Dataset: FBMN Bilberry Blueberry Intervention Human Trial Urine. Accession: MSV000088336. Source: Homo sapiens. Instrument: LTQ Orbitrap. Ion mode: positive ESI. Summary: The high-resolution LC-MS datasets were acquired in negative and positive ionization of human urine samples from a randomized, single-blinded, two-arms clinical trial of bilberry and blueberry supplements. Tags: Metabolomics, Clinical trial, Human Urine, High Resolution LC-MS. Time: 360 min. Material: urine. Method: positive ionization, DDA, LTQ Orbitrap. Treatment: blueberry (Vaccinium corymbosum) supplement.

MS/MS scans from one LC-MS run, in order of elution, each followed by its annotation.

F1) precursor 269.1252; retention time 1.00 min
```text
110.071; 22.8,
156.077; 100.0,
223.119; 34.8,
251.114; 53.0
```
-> Likely formula C11H16N4O4 ([M+H]+, ion C11H17N4O4+). Estimated probability 0.80.
Annotated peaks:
110.071 C5H8N3+
156.077 C6H10N3O2+
223.119 C10H15N4O2+ (loss of CH2O2)
251.114 C11H15N4O3+ (loss of H2O)

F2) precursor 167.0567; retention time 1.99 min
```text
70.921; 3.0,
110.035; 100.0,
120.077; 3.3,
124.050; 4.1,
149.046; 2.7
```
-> Likely formula C6H6N4O2 ([M+H]+, ion C6H7N4O2+). Estimated probability 1.00.
Chance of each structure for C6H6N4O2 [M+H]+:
1-Methylxanthine, Cn1c(=O)[nH]c2nc[nH]c2c1=O 33%
3-imino-5-methylpyrrolo[3,4-c]pyrazole-4,6-diol, Cn1c(O)c2c(c1O)C(=N)N=N2 6%
2-methoxy-1,7-dihydropurin-6-one, COc1nc2nc[nH]c2c(=O)[nH]1 3%
none of these 58%
Annotated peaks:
110.035 C4H4N3O+ (loss of C2H3NO)
124.050 C5H6N3O+ (loss of HNCO)

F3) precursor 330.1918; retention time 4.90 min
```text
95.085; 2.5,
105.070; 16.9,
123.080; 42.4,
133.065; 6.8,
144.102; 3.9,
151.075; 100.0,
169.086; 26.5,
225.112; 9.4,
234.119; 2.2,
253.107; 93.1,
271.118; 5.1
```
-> The ion is C16H28NO6+. Likely class: Fatty Acyls. Estimated probability 1.00.
Annotated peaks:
105.070 C8H9+
123.080 C8H11O+
133.065 C9H9O+
151.075 C9H11O2+
169.086 C9H13O3+
225.112 C12H17O4+
253.107 C13H17O5+ (loss of C3H11NO)
271.118 C13H19O6+ (loss of C3H9N)

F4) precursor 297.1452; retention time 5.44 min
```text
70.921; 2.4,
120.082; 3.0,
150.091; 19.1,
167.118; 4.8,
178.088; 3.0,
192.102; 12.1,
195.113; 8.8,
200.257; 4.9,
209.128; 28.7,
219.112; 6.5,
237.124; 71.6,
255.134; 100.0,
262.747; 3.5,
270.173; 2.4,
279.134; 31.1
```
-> Likely formula C14H20N2O5 ([M+H]+, ion C14H21N2O5+). Likely class: Carboxylic acids and derivatives. Estimated probability 0.97.
Annotated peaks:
150.091 C9H12NO+
167.118 C9H15N2O+
192.102 C11H14NO2+
195.113 C10H15N2O2+
209.128 C11H17N2O2+ (loss of C3H4O3)
219.112 C12H15N2O2+ (loss of C2H6O3)
237.124 C12H17N2O3+ (loss of C2H4O2)
255.134 C12H19N2O4+ (loss of C2H2O)
279.134 C14H19N2O4+ (loss of H2O)

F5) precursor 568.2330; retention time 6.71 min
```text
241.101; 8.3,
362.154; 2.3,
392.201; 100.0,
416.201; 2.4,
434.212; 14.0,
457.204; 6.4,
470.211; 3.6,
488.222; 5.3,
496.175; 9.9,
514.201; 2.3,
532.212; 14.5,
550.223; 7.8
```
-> Level 4: C34H34NO7+.
Annotated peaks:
241.101 C19H13+
392.201 C28H26NO+
434.212 C30H28NO2+
488.222 C33H30NO3+ (loss of CH4O4)
496.175 C30H26NO6+ (loss of C4H8O)
532.212 C34H30NO5+ (loss of 2 H2O)
550.223 C34H32NO6+ (loss of H2O)

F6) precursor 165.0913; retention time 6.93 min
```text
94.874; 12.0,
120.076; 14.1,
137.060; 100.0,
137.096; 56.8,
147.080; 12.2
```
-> The ion is C10H13O2+. Estimated probability 0.97.
Annotated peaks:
137.060 C8H9O2+ (loss of C2H4)
137.096 C9H13O+ (loss of CO)
147.080 C10H11O+ (loss of H2O)

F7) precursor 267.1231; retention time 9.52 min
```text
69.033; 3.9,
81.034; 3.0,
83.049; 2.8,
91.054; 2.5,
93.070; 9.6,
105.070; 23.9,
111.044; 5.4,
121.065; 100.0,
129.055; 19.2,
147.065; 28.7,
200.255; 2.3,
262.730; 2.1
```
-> The ion is C14H19O5+. Estimated probability 0.99.
Annotated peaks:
93.070 C7H9+
105.070 C8H9+
111.044 C6H7O2+
121.065 C8H9O+
129.055 C6H9O3+
147.065 C6H11O4+

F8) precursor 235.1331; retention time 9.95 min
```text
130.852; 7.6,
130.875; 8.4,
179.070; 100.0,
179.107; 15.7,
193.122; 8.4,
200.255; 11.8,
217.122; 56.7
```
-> The ion is C14H19O3+. Estimated probability 0.92.
Annotated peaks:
179.070 C10H11O3+ (loss of C4H8)
179.107 C11H15O2+ (loss of C3H4O)
193.122 C12H17O2+ (loss of C2H2O)
217.122 C14H17O2+ (loss of H2O)
